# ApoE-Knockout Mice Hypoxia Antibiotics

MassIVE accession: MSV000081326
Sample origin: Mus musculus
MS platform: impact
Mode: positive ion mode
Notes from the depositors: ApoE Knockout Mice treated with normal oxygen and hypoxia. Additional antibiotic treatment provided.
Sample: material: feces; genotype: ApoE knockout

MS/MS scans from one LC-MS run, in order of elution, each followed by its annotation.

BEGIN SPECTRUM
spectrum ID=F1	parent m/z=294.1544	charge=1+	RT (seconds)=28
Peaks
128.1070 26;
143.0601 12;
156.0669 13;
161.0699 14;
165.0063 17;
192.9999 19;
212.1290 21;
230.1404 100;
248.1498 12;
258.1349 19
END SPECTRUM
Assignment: Ion C12H24NO7+, likely [M+H]+ of C12H23NO7; structure open.
Ranked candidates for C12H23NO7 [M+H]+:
  CC(C)CC(NC(C=O)C(O)C(O)C(O)CO)C(=O)O 0.30
  CC(C)(C)C(N)C(=O)OCC(=O)C(O)C(O)C(O)CO 0.05
  CC(C)CC(NCC(=O)C(O)C(O)C(O)CO)C(=O)O 0.04
  not listed 0.61
Assigned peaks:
  128.1070 C7H14NO+ loss of C5H10O6
  156.0669 C7H10NO3+ loss of C5H14O4
  212.1290 C11H18NO3+ loss of CH6O4
  230.1404 C11H20NO4+ loss of CH2O2 + H2O
  248.1498 C11H22NO5+ loss of CH2O2
  258.1349 C12H20NO5+ loss of 2 H2O

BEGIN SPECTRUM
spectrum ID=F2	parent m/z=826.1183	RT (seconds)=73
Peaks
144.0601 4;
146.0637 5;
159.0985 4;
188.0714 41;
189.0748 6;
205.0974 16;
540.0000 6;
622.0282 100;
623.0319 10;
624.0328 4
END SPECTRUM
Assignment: Unknown.

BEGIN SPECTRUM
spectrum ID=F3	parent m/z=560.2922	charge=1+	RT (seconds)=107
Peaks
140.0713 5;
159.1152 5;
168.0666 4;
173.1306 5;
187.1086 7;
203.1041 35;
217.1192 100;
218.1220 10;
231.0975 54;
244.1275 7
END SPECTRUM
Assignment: The ion is C24H42N5O10+. Likely class: Polypeptides.
Assigned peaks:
  140.0713 C7H10NO2+
  168.0666 C8H10NO3+
  173.1306 C8H17N2O2+
  187.1086 C8H15N2O3+
  203.1041 C8H15N2O4+
  217.1192 C9H17N2O4+
  231.0975 C9H15N2O5+

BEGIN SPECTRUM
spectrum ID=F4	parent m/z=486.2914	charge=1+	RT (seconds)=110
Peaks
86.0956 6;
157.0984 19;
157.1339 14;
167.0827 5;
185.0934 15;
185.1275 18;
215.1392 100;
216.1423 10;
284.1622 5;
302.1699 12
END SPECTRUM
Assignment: Ion C22H40N5O7+, likely [M+H]+ of C22H39N5O7; structure open. Likely class: Polypeptides.
Ranked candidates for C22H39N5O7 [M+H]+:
  CC(C)CC(N)C(=O)NC(C)C(=O)NC(CO)C(=O)N1CCCC1C(=O)NC(C(=O)O)C(C)C (in silico) 0.09
  CC(C)CC(NC(=O)C(C)N)C(=O)NC(CO)C(=O)N1CCCC1C(=O)NC(C(=O)O)C(C)C (in silico) 0.03
  not listed 0.88
Assigned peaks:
  86.0956 C5H12N+
  157.0984 C7H13N2O2+
  157.1339 C8H17N2O+
  167.0827 C8H11N2O2+
  185.0934 C8H13N2O3+
  215.1392 C10H19N2O3+
  284.1622 C13H22N3O4+

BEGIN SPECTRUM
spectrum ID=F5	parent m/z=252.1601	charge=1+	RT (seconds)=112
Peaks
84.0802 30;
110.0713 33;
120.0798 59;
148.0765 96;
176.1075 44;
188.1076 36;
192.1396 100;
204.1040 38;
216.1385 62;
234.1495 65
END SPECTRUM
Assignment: Ion C14H22NO3+, likely [M+H]+ of C14H21NO3; structure open.
Assigned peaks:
  84.0802 C5H10N+ loss of C9H12O3
  120.0798 C8H10N+ loss of C6H12O3
  148.0765 C9H10NO+ loss of C5H12O2
  176.1075 C11H14NO+ loss of C3H8O2
  188.1076 C12H14NO+ loss of C2H8O2
  192.1396 C12H18NO+ loss of C2H4O2
  204.1040 C12H14NO2+ loss of C2H8O
  216.1385 C14H18NO+ loss of 2 H2O
  234.1495 C14H20NO2+ loss of H2O

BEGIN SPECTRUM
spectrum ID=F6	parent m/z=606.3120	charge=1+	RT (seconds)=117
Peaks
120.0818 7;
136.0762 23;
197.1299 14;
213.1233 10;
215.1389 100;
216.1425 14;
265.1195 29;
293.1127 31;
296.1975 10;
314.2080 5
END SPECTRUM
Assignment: Ion C29H44N5O9+, likely [M+H]+ of C29H43N5O9; structure open.
Ranked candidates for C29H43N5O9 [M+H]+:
  CC(C)C(NC(=O)C1CCCN1C(=O)C(NC(=O)C(CCC(=O)O)NC(=O)C(N)Cc1ccc(O)cc1)C(C)C)C(=O)O (in silico) 0.17
  not listed 0.83
Assigned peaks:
  120.0818 C8H10N+
  136.0762 C8H10NO+
  197.1299 C10H17N2O2+
  213.1233 C10H17N2O3+
  215.1389 C10H19N2O3+
  265.1195 C13H17N2O4+
  296.1975 C15H26N3O3+
  314.2080 C15H28N3O4+

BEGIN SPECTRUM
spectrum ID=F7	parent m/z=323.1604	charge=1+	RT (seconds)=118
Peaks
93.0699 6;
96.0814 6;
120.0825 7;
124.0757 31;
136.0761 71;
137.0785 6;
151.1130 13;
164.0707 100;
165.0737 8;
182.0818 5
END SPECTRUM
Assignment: The ion is C16H23N2O5+.
Assigned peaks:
  93.0699 C7H9+
  96.0814 C6H10N+
  120.0825 C8H10N+
  124.0757 C7H10NO+ loss of C9H13NO4
  136.0761 C8H10NO+ loss of C8H13NO4
  151.1130 C10H15O+ loss of C6H8N2O4
  164.0707 C9H10NO2+ loss of C7H13NO3
  182.0818 C9H12NO3+ loss of C7H11NO2

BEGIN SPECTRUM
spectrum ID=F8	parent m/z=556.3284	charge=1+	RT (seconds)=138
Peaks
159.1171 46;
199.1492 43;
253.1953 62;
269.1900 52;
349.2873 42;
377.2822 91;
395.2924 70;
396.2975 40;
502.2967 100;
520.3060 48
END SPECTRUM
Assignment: The ion is C29H50NO7S+. Likely class: Steroids and steroid derivatives.
Assigned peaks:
  159.1171 C12H15+
  199.1492 C15H19+
  253.1953 C19H25+
  269.1900 C19H25O+
  349.2873 C26H37+
  377.2822 C27H37O+ loss of C2H13NO6S
  395.2924 C27H39O2+ loss of C2H11NO5S
  520.3060 C29H46NO5S+ loss of 2 H2O

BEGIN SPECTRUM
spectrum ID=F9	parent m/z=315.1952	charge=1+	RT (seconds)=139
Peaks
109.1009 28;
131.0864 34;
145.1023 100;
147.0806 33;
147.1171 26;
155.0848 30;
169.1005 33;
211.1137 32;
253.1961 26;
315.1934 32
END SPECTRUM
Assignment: The ion is C20H27O3+.
Assigned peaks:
  109.1009 C8H13+
  131.0864 C10H11+ loss of C10H16O3
  145.1023 C11H13+ loss of C9H14O3
  147.0806 C10H11O+ loss of C10H16O2
  147.1171 C11H15+ loss of C9H12O3
  155.0848 C12H11+ loss of C8H16O3
  169.1005 C13H13+ loss of C7H14O3
  211.1137 C15H15O+ loss of C5H12O2
  253.1961 C19H25+ loss of CH2O3
  315.1934 precursor

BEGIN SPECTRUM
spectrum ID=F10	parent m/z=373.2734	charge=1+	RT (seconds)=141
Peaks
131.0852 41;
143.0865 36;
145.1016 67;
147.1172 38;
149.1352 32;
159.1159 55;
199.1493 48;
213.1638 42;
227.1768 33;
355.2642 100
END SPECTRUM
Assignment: The ion is C24H37O3+. Likely class: Steroids and steroid derivatives.
Assigned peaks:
  131.0852 C10H11+
  143.0865 C11H11+
  145.1016 C11H13+
  147.1172 C11H15+
  159.1159 C12H15+
  199.1493 C15H19+ loss of C9H18O3
  213.1638 C16H21+ loss of C8H16O3
  355.2642 C24H35O2+ loss of H2O

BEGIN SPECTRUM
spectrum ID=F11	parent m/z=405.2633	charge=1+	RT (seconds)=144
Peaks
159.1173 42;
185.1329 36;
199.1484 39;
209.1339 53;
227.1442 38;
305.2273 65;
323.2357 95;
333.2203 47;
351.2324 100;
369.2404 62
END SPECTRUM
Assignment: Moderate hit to 3a-7,12-diketo-cholanic-acid, CC(CCC(=O)O)C1CCC2C3C(=O)CC4CC(O)CCC4(C)C3CC(=O)C12C; C24H36O5 as [M+H]+. The formula is firmer than the structure. Class: Lipids and lipid-like molecules > Steroids and steroid derivatives.
Assigned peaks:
  159.1173 C12H15+
  185.1329 C14H17+
  199.1484 C15H19+
  209.1339 C16H17+ loss of C8H20O5
  227.1442 C16H19O+ loss of C8H18O4
  305.2273 C23H29+ loss of CH8O5
  323.2357 C23H31O+ loss of CH6O4
  333.2203 C24H29O+ loss of H8O4
  351.2324 C24H31O2+ loss of 3 H2O
  369.2404 C24H33O3+ loss of 2 H2O

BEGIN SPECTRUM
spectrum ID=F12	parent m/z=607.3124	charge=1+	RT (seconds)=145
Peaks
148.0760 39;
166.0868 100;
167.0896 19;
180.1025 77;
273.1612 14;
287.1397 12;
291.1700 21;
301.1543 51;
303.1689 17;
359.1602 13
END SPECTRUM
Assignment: Ion C33H43N4O7+, likely [M+H]+ of C33H42N4O7; structure open. Likely class: Tetrapyrroles and derivatives.
Assigned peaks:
  148.0760 C9H10NO+
  166.0868 C9H12NO2+
  180.1025 C10H14NO2+
  273.1612 C16H21N2O2+
  287.1397 C16H19N2O3+
  291.1700 C16H23N2O3+

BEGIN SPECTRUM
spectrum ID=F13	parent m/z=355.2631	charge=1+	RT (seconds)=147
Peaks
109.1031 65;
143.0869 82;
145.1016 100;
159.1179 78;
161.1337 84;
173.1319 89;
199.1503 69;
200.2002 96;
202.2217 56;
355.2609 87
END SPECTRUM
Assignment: The ion is C24H35O2+.
Assigned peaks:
  143.0869 C11H11+
  145.1016 C11H13+
  159.1179 C12H15+ loss of C12H20O2
  161.1337 C12H17+ loss of C12H18O2
  173.1319 C13H17+ loss of C11H18O2
  199.1503 C15H19+ loss of C9H16O2
  355.2609 precursor

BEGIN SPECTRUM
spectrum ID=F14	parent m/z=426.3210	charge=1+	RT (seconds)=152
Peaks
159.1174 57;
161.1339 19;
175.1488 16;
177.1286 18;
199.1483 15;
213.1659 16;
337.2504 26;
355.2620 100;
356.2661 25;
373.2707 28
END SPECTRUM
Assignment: The ion is C24H44NO5+. Likely class: Steroids and steroid derivatives.
Assigned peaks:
  159.1174 C12H15+
  161.1339 C12H17+
  175.1488 C13H19+
  177.1286 C12H17O+
  199.1483 C15H19+
  213.1659 C16H21+
  337.2504 C24H33O+ loss of H11NO4
  355.2620 C24H35O2+ loss of H9NO3

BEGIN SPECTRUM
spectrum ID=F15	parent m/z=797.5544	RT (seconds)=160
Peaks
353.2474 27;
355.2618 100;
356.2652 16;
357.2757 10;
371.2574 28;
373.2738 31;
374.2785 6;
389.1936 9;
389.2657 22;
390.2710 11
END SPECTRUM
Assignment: No confident match or formula.

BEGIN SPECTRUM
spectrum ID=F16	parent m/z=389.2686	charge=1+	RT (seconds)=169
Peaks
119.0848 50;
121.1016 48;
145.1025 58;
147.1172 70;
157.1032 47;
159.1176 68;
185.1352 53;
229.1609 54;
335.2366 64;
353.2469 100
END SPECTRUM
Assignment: The ion is C24H37O4+.
Assigned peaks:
  119.0848 C9H11+
  121.1016 C9H13+
  145.1025 C11H13+
  147.1172 C11H15+
  157.1032 C12H13+
  159.1176 C12H15+
  229.1609 C16H21O+ loss of C8H16O3
  335.2366 C24H31O+ loss of 3 H2O
  353.2469 C24H33O2+ loss of 2 H2O

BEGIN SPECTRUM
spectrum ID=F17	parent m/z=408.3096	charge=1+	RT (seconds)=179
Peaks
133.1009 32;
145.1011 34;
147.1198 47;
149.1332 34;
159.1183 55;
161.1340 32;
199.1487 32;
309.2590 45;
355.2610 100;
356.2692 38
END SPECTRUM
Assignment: The ion is C24H42NO4+.
Assigned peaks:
  133.1009 C10H13+
  145.1011 C11H13+
  149.1332 C11H17+
  159.1183 C12H15+
  161.1340 C12H17+
  199.1487 C15H19+
  309.2590 C23H33+ loss of CH9NO4
  355.2610 C24H35O2+ loss of 2 H2O + NH3

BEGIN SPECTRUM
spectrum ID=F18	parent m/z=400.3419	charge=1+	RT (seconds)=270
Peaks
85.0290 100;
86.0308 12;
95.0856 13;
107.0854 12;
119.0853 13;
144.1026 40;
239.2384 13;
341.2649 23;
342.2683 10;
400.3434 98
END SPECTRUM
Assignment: The ion is C23H46NO4+. Likely class: Fatty Acyls.
Assigned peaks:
  85.0290 C4H5O2+
  95.0856 C7H11+
  107.0854 C8H11+
  119.0853 C9H11+
  144.1026 C7H14NO2+
  239.2384 C16H31O+ loss of C7H15NO3
  400.3434 precursor

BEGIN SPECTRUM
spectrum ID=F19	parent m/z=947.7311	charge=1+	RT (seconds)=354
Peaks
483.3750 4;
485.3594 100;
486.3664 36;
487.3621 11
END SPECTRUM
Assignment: Ion C58H100NaO8+, likely [2M+Na]+ of C29H50O4; structure open. Likely class: Prenol lipids. This ion alone may not settle the call.
